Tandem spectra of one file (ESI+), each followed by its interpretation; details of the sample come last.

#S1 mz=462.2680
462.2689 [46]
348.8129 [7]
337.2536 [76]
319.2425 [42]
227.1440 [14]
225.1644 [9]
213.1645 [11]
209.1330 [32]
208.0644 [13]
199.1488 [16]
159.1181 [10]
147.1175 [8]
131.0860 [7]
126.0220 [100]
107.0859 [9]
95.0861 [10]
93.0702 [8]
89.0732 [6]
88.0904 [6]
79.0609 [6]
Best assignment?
Best ion formula, uncertain: C26H40NO4S+. Estimated probability 0.64. Observed at 258 s.
Peak assignments: 93.0702 = C7H9+; 95.0861 = C7H11+; 107.0859 = C8H11+; 126.0220 = C2H8NO3S+; 131.0860 = C10H11+; 147.1175 = C11H15+; 199.1488 = C15H19+; 208.0644 = C7H14NO4S+; 209.1330 = C16H17+; 213.1645 = C16H21+; 225.1644 = C17H21+; 227.1440 = C16H19O+; 319.2425 = C24H31+; 337.2536 = C24H33O+; 462.2689 = precursor

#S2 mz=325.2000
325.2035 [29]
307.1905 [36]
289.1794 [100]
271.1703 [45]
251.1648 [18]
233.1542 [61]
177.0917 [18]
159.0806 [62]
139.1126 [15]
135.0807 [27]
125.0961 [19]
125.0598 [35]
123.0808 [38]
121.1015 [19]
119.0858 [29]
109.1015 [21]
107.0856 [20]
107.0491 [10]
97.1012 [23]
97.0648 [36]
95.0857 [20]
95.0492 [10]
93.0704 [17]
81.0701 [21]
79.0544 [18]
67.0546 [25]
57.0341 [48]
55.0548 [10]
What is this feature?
Composition C18H29O5+; not identified further. Another ion of the same compound would help confirm this. Estimated probability 0.95. Observed at 293 s.
Peak assignments: 55.0548 = C4H7+; 57.0341 = C3H5O+; 67.0546 = C5H7+; 79.0544 = C6H7+; 81.0701 = C6H9+; 93.0704 = C7H9+; 95.0492 = C6H7O+; 95.0857 = C7H11+; 97.0648 = C6H9O+; 97.1012 = C7H13+; 107.0491 = C7H7O+; 107.0856 = C8H11+; 109.1015 = C8H13+; 119.0858 = C9H11+; 121.1015 = C9H13+; 123.0808 = C8H11O+; 125.0598 = C7H9O2+; 125.0961 = C8H13O+; 135.0807 = C9H11O+; 139.1126 = C9H15O+; 159.0806 = C11H11O+; 177.0917 = C11H13O2+; 233.1542 = C15H21O2+ (C3H8O3 lost); 251.1648 = C15H23O3+ (C3H6O2 lost); 271.1703 = C18H23O2+ (3 H2O lost); 289.1794 = C18H25O3+ (2 H2O lost); 307.1905 = C18H27O4+ (H2O lost); 325.2035 = precursor

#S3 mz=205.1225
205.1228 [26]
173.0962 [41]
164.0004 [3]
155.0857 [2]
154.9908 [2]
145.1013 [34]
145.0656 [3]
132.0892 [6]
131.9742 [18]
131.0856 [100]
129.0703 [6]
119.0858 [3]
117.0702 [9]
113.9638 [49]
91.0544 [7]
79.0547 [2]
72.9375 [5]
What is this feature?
Composition C13H17O2+; not identified further. Estimated probability 0.99. Observed at 311 s.
Peak assignments: 91.0544 = C7H7+; 117.0702 = C9H9+ (C4H8O2 lost); 129.0703 = C10H9+ (C3H8O2 lost); 131.0856 = C10H11+ (C3H6O2 lost); 145.1013 = C11H13+ (C2H4O2 lost); 173.0962 = C12H13O+ (CH4O lost); 205.1228 = precursor

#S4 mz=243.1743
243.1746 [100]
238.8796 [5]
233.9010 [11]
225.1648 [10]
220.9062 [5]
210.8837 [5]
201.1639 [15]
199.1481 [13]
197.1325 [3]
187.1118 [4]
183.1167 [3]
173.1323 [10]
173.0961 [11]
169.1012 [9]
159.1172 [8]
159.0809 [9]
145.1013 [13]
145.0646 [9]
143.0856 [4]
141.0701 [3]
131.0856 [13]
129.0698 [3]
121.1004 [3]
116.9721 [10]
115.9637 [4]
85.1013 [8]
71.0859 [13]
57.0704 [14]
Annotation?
Composition C17H23O+; not identified further. Estimated probability 0.99. Observed at 355 s.
Peak assignments: 57.0704 = C4H9+; 71.0859 = C5H11+; 85.1013 = C6H13+; 121.1004 = C9H13+; 129.0698 = C10H9+; 131.0856 = C10H11+; 141.0701 = C11H9+; 143.0856 = C11H11+; 145.0646 = C10H9O+ (C7H14 lost); 145.1013 = C11H13+ (C6H10O lost); 159.0809 = C11H11O+ (C6H12 lost); 159.1172 = C12H15+ (C5H8O lost); 169.1012 = C13H13+ (C4H10O lost); 173.0961 = C12H13O+ (C5H10 lost); 173.1323 = C13H17+ (C4H6O lost); 183.1167 = C14H15+ (C3H8O lost); 187.1118 = C13H15O+ (C4H8 lost); 197.1325 = C15H17+ (C2H6O lost); 199.1481 = C15H19+ (C2H4O lost); 201.1639 = C15H21+ (C2H2O lost); 225.1648 = C17H21+ (H2O lost); 243.1746 = precursor

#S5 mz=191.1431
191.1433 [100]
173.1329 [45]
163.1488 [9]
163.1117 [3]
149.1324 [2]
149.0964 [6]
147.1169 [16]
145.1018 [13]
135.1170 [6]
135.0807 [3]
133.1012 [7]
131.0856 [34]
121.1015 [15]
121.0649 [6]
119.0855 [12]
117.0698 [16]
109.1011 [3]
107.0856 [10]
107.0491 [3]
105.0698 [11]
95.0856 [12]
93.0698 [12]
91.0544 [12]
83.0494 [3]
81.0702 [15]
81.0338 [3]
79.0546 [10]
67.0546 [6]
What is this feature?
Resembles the [M+H]+ spectrum of b-Caryophyllene oxide (C=C1CCC2OC2(C)CCC2C1CC2(C)C, m/z 221.1900); the precursor differs by -C2H6. That gives C13H18O ([M+H]+). The link is tentative. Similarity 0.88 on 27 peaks. Observed at 382 s.
Peak assignments: 67.0546 = C5H7+; 79.0546 = C6H7+; 81.0338 = C5H5O+; 81.0702 = C6H9+; 83.0494 = C5H7O+; 91.0544 = C7H7+; 93.0698 = C7H9+ (C6H10O lost); 95.0856 = C7H11+ (C6H8O lost); 105.0698 = C8H9+ (C5H10O lost); 107.0491 = C7H7O+ (C6H12 lost); 107.0856 = C8H11+ (C5H8O lost); 109.1011 = C8H13+ (C5H6O lost); 117.0698 = C9H9+ (C4H10O lost); 119.0855 = C9H11+ (C4H8O lost); 121.0649 = C8H9O+ (C5H10 lost); 121.1015 = C9H13+ (C4H6O lost); 131.0856 = C10H11+ (C3H8O lost); 133.1012 = C10H13+ (C3H6O lost); 135.0807 = C9H11O+ (C4H8 lost); 135.1170 = C10H15+ (C3H4O lost); 145.1018 = C11H13+ (C2H6O lost); 147.1169 = C11H15+ (C2H4O lost); 149.0964 = C10H13O+ (C3H6 lost); 149.1324 = C11H17+ (C2H2O lost); 163.1488 = C12H19+ (CO lost); 173.1329 = C13H17+ (H2O lost); 191.1433 = precursor

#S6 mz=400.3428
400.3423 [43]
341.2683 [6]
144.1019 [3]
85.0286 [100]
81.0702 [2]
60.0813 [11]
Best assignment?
Fragments are those of a acylcarnitine. Mass fits CAR 16:0, C23H45NO4, as [M+H]+. Observed at 402 s.
Peak assignments: 60.0813 = C3H10N+; 85.0286 = C4H5O2+; 341.2683 = C20H37O4+ (C3H9N lost); 400.3423 = precursor

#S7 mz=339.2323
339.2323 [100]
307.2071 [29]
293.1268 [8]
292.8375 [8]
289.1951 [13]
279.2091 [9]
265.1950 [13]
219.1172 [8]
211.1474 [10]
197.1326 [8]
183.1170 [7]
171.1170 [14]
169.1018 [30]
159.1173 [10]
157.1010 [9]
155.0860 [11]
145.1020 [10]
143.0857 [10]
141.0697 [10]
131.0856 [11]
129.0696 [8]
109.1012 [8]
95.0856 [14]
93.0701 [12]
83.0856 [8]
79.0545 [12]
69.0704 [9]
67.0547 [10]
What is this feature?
Composition C23H31O2+; not identified further. Estimated probability 0.99. Observed at 403 s.
Peak assignments: 67.0547 = C5H7+; 69.0704 = C5H9+; 79.0545 = C6H7+; 83.0856 = C6H11+; 93.0701 = C7H9+; 95.0856 = C7H11+; 109.1012 = C8H13+; 129.0696 = C10H9+; 131.0856 = C10H11+; 141.0697 = C11H9+; 143.0857 = C11H11+; 145.1020 = C11H13+; 155.0860 = C12H11+; 157.1010 = C12H13+; 159.1173 = C12H15+; 169.1018 = C13H13+; 171.1170 = C13H15+; 183.1170 = C14H15+; 197.1326 = C15H17+; 211.1474 = C16H19+; 265.1950 = C20H25+ (C3H6O2 lost); 289.1951 = C22H25+ (CH6O2 lost); 307.2071 = C22H27O+ (CH4O lost); 339.2323 = precursor

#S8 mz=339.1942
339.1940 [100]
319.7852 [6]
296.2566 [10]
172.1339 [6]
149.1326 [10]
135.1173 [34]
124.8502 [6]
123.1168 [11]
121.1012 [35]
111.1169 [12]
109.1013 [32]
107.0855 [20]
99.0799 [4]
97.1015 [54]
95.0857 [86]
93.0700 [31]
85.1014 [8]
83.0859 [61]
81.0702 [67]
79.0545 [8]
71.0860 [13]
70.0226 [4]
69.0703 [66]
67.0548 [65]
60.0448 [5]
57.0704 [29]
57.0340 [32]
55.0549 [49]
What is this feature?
Ion C20H28NaO3+, likely [M+Na]+ of C20H28O3; structure open. Estimated probability 0.73. Observed at 413 s.
Peak assignments: 55.0549 = C4H7+; 57.0340 = C3H5O+; 57.0704 = C4H9+; 67.0548 = C5H7+; 69.0703 = C5H9+; 71.0860 = C5H11+; 79.0545 = C6H7+; 81.0702 = C6H9+; 83.0859 = C6H11+; 85.1014 = C6H13+; 93.0700 = C7H9+; 95.0857 = C7H11+; 97.1015 = C7H13+; 99.0799 = C6H11O+; 107.0855 = C8H11+; 109.1013 = C8H13+; 111.1169 = C8H15+; 121.1012 = C9H13+; 123.1168 = C9H15+; 135.1173 = C10H15+; 149.1326 = C11H17+; 339.1940 = precursor

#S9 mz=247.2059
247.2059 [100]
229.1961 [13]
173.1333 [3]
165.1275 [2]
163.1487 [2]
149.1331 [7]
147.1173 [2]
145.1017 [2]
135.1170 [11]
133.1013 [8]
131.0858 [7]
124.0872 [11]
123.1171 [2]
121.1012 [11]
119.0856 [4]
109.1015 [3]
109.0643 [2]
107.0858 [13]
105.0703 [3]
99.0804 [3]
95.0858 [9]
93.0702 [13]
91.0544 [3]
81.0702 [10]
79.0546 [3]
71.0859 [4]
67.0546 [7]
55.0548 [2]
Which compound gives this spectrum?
Composition C17H27O+; not identified further. Estimated probability 1.00. Observed at 419 s.
Peak assignments: 55.0548 = C4H7+; 67.0546 = C5H7+; 71.0859 = C5H11+; 79.0546 = C6H7+; 81.0702 = C6H9+; 91.0544 = C7H7+; 93.0702 = C7H9+; 95.0858 = C7H11+; 99.0804 = C6H11O+; 105.0703 = C8H9+; 107.0858 = C8H11+; 109.0643 = C7H9O+; 109.1015 = C8H13+; 119.0856 = C9H11+; 121.1012 = C9H13+; 123.1171 = C9H15+; 131.0858 = C10H11+; 133.1013 = C10H13+; 135.1170 = C10H15+; 145.1017 = C11H13+; 147.1173 = C11H15+; 149.1331 = C11H17+ (C6H10O lost); 163.1487 = C12H19+ (C5H8O lost); 165.1275 = C11H17O+ (C6H10 lost); 173.1333 = C13H17+ (C4H10O lost); 229.1961 = C17H25+ (H2O lost); 247.2059 = precursor

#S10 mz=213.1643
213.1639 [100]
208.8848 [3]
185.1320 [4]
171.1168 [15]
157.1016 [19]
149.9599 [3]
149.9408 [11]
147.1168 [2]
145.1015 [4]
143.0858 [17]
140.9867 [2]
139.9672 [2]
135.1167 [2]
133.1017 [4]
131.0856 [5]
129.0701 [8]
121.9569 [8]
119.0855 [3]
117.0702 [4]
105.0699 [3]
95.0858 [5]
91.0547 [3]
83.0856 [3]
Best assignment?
Composition C16H21+; not identified further. Estimated probability 0.98. Observed at 424 s.
Peak assignments: 83.0856 = C6H11+; 91.0547 = C7H7+; 95.0858 = C7H11+; 105.0699 = C8H9+; 117.0702 = C9H9+ (C7H12 lost); 119.0855 = C9H11+ (C7H10 lost); 129.0701 = C10H9+ (C6H12 lost); 131.0856 = C10H11+ (C6H10 lost); 133.1017 = C10H13+ (C6H8 lost); 135.1167 = C10H15+ (C6H6 lost); 143.0858 = C11H11+ (C5H10 lost); 145.1015 = C11H13+ (C5H8 lost); 147.1168 = C11H15+ (C5H6 lost); 157.1016 = C12H13+ (C4H8 lost); 171.1168 = C13H15+ (C3H6 lost); 185.1320 = C14H17+ (C2H4 lost); 213.1639 = precursor

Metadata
Source: Mus musculus
Mass spectrometer: Q Exactive
Preparation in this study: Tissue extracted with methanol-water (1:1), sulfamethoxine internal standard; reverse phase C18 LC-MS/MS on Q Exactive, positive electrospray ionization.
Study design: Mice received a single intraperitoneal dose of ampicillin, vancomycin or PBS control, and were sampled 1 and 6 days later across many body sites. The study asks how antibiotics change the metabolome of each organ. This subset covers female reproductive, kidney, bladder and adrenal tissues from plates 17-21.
Sample: material: kidney; extract: methanol-water (1:1); method: C18 reverse phase, positive ESI, Q Exactive; sex: female
Title: ABX 3D Mouse Plates 17-21
